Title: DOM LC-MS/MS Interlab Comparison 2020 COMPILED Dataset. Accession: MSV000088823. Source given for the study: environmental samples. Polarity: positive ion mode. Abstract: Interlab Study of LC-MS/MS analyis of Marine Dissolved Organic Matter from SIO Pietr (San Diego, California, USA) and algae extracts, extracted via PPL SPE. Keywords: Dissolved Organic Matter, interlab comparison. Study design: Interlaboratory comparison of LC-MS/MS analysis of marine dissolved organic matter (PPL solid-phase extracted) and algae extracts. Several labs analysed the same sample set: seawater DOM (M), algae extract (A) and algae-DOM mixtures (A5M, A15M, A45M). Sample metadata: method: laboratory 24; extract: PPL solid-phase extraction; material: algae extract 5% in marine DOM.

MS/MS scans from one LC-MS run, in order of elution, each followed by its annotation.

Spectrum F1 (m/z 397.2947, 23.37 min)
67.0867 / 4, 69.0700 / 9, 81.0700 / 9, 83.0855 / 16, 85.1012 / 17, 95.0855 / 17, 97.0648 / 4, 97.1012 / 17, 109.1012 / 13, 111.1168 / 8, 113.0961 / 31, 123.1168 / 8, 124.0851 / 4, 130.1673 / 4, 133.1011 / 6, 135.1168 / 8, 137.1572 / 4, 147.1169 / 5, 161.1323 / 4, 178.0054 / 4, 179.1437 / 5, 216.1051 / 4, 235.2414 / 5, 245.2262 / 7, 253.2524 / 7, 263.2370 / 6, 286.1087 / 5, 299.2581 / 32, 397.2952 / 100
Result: Composition C23H41O5+; not identified further.
Assigned peaks: 69.0700 = C5H9+; 81.0700 = C6H9+; 83.0855 = C6H11+; 85.1012 = C6H13+; 95.0855 = C7H11+; 97.0648 = C6H9O+; 97.1012 = C7H13+; 109.1012 = C8H13+; 111.1168 = C8H15+; 113.0961 = C7H13O+; 123.1168 = C9H15+; 133.1011 = C10H13+; 135.1168 = C10H15+; 147.1169 = C11H15+; 161.1323 = C12H17+; 179.1437 = C12H19O+; 235.2414 = C17H31+; 245.2262 = C18H29+; 253.2524 = C17H33O+; 263.2370 = C18H31O+; 299.2581 = C18H35O3+; 397.2952 = C23H41O5+ precursor

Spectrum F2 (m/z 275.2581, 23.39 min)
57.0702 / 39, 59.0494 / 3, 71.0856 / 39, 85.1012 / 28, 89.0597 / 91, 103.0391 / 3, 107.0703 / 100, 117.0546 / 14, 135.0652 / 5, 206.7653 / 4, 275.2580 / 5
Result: Composition C16H35O3+; not identified further. Likely class: Organooxygen compounds.
Assigned peaks: 57.0702 = C4H9+; 71.0856 = C5H11+; 85.1012 = C6H13+; 107.0703 = C4H11O3+; 275.2580 = C16H35O3+ precursor

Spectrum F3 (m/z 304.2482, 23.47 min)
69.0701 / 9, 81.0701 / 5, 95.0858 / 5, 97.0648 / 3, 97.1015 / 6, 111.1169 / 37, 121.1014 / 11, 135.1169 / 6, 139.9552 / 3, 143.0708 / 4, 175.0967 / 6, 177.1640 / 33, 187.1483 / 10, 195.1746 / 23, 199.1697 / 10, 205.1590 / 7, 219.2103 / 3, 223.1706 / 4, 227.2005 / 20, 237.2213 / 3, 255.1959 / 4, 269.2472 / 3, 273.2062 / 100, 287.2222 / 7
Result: Ion C16H34NO4+, likely [M+NH4]+ of C16H30O4; structure open.
Assigned peaks: 69.0701 = C5H9+; 81.0701 = C6H9+; 95.0858 = C7H11+; 97.1015 = C7H13+; 111.1169 = C8H15+; 121.1014 = C9H13+; 135.1169 = C10H15+; 175.0967 = C8H15O4+; 177.1640 = C13H21+; 187.1483 = C14H19+; 195.1746 = C13H23O+; 199.1697 = C12H23O2+; 205.1590 = C14H21O+; 227.2005 = C14H27O2+; 273.2062 = C15H29O4+; 287.2222 = C16H31O4+

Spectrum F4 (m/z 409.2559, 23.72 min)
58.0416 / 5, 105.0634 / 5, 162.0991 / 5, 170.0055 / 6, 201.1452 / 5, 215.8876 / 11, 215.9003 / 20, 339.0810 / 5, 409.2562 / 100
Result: No annotation.

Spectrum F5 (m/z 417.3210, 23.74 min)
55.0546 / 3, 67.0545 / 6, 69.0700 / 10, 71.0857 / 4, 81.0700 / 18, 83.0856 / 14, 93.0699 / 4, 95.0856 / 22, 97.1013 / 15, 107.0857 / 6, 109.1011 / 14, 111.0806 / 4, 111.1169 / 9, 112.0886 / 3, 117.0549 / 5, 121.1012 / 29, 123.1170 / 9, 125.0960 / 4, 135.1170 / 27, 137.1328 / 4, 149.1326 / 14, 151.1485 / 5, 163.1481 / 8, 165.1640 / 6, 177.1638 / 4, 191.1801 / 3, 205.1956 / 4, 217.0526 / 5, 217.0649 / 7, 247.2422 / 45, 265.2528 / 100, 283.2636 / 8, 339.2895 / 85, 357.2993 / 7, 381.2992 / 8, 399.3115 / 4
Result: Ion C23H45O6+, likely [M+H]+ of C23H44O6; structure open.
Assigned peaks: 67.0545 = C5H7+; 69.0700 = C5H9+; 71.0857 = C5H11+; 81.0700 = C6H9+; 83.0856 = C6H11+; 95.0856 = C7H11+; 97.1013 = C7H13+; 107.0857 = C8H11+; 109.1011 = C8H13+; 111.1169 = C8H15+; 117.0549 = C5H9O3+; 121.1012 = C9H13+; 123.1170 = C9H15+; 135.1170 = C10H15+; 149.1326 = C11H17+; 151.1485 = C11H19+; 163.1481 = C12H19+; 165.1640 = C12H21+; 265.2528 = C18H33O+; 283.2636 = C18H35O2+; 339.2895 = C21H39O3+; 357.2993 = C21H41O4+; 381.2992 = C23H41O4+; 399.3115 = C23H43O5+

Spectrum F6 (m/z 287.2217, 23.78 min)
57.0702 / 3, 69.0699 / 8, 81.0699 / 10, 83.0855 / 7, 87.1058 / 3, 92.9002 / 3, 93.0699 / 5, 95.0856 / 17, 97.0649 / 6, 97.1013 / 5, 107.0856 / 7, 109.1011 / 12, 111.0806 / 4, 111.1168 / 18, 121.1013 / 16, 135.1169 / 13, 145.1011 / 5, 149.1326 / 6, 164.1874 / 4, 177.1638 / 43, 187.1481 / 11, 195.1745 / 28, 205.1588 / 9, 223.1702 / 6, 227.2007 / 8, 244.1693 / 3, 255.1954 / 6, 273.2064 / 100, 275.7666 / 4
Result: Ion C16H31O4+, likely [M+H]+ of C16H30O4; structure open. Likely class: Fatty Acyls.
Assigned peaks: 69.0699 = C5H9+; 81.0699 = C6H9+; 83.0855 = C6H11+; 93.0699 = C7H9+; 95.0856 = C7H11+; 97.0649 = C6H9O+; 97.1013 = C7H13+; 107.0856 = C8H11+; 109.1011 = C8H13+; 111.1168 = C8H15+; 121.1013 = C9H13+; 135.1169 = C10H15+; 145.1011 = C11H13+; 149.1326 = C11H17+; 177.1638 = C13H21+; 187.1481 = C14H19+; 195.1745 = C13H23O+; 205.1588 = C14H21O+; 223.1702 = C14H23O2+; 227.2007 = C14H27O2+; 255.1954 = C15H27O3+; 273.2064 = C15H29O4+

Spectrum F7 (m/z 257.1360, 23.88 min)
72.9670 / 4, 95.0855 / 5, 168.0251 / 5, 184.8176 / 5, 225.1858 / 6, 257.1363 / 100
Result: No confident match or formula.

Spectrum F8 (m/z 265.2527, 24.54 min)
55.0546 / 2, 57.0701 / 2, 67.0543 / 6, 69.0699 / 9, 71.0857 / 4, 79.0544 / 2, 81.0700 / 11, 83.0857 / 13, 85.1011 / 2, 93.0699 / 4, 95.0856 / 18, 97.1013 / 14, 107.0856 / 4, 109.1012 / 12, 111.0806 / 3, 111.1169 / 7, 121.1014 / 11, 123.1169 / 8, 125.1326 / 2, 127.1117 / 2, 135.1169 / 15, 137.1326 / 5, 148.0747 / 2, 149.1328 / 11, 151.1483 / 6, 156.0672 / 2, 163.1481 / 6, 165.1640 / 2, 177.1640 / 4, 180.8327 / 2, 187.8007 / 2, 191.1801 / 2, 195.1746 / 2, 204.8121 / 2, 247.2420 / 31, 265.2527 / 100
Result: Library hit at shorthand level: FA 18:1 | C18H34O2 | [M+H-H2O]+. Compound class: fatty acid.
Assigned peaks: 55.0546 = C4H7+; 57.0701 = C4H9+; 67.0543 = C5H7+; 69.0699 = C5H9+; 71.0857 = C5H11+; 79.0544 = C6H7+; 81.0700 = C6H9+; 83.0857 = C6H11+; 85.1011 = C6H13+; 93.0699 = C7H9+; 95.0856 = C7H11+; 97.1013 = C7H13+; 107.0856 = C8H11+; 109.1012 = C8H13+; 111.0806 = C7H11O+; 111.1169 = C8H15+; 121.1014 = C9H13+; 123.1169 = C9H15+; 125.1326 = C9H17+; 127.1117 = C8H15O+; 135.1169 = C10H15+; 137.1326 = C10H17+; 149.1328 = C11H17+; 151.1483 = C11H19+; 163.1481 = C12H19+; 165.1640 = C12H21+; 177.1640 = C13H21+; 191.1801 = C14H23+; 247.2420 = C18H31+; 265.2527 = C18H33O+ precursor

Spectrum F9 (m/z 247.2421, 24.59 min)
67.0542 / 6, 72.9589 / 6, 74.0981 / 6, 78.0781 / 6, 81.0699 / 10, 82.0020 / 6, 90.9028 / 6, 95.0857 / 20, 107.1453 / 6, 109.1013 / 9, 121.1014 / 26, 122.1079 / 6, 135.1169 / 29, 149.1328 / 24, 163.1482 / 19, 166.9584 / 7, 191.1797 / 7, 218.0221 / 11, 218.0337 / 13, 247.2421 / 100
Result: Composition C18H31+; not identified further.
Assigned peaks: 67.0542 = C5H7+; 81.0699 = C6H9+; 95.0857 = C7H11+; 109.1013 = C8H13+; 121.1014 = C9H13+; 135.1169 = C10H15+; 149.1328 = C11H17+; 163.1482 = C12H19+; 191.1797 = C14H23+; 247.2421 = C18H31+ precursor

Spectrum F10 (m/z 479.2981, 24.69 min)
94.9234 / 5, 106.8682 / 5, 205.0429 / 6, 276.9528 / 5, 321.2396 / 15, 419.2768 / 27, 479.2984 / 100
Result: Ion C25H44NaO7+, likely [M+Na]+ of C25H44O7; structure open.
Assigned peaks: 321.2396 = C18H34NaO3+; 419.2768 = C23H40NaO5+; 479.2984 = C25H44NaO7+ precursor

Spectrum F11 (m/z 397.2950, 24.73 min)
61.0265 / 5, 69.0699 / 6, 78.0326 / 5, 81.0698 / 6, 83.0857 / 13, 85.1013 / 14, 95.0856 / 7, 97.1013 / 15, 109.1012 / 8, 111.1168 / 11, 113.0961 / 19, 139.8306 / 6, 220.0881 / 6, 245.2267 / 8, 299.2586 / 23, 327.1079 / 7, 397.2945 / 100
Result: Composition C23H41O5+; not identified further.
Assigned peaks: 69.0699 = C5H9+; 81.0698 = C6H9+; 83.0857 = C6H11+; 85.1013 = C6H13+; 95.0856 = C7H11+; 97.1013 = C7H13+; 109.1012 = C8H13+; 111.1168 = C8H15+; 113.0961 = C7H13O+; 245.2267 = C18H29+; 299.2586 = C18H35O3+; 397.2945 = C23H41O5+ precursor

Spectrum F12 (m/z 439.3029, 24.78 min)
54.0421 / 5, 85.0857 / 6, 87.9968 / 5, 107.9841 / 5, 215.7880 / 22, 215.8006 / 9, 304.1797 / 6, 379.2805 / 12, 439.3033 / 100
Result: Not annotated.
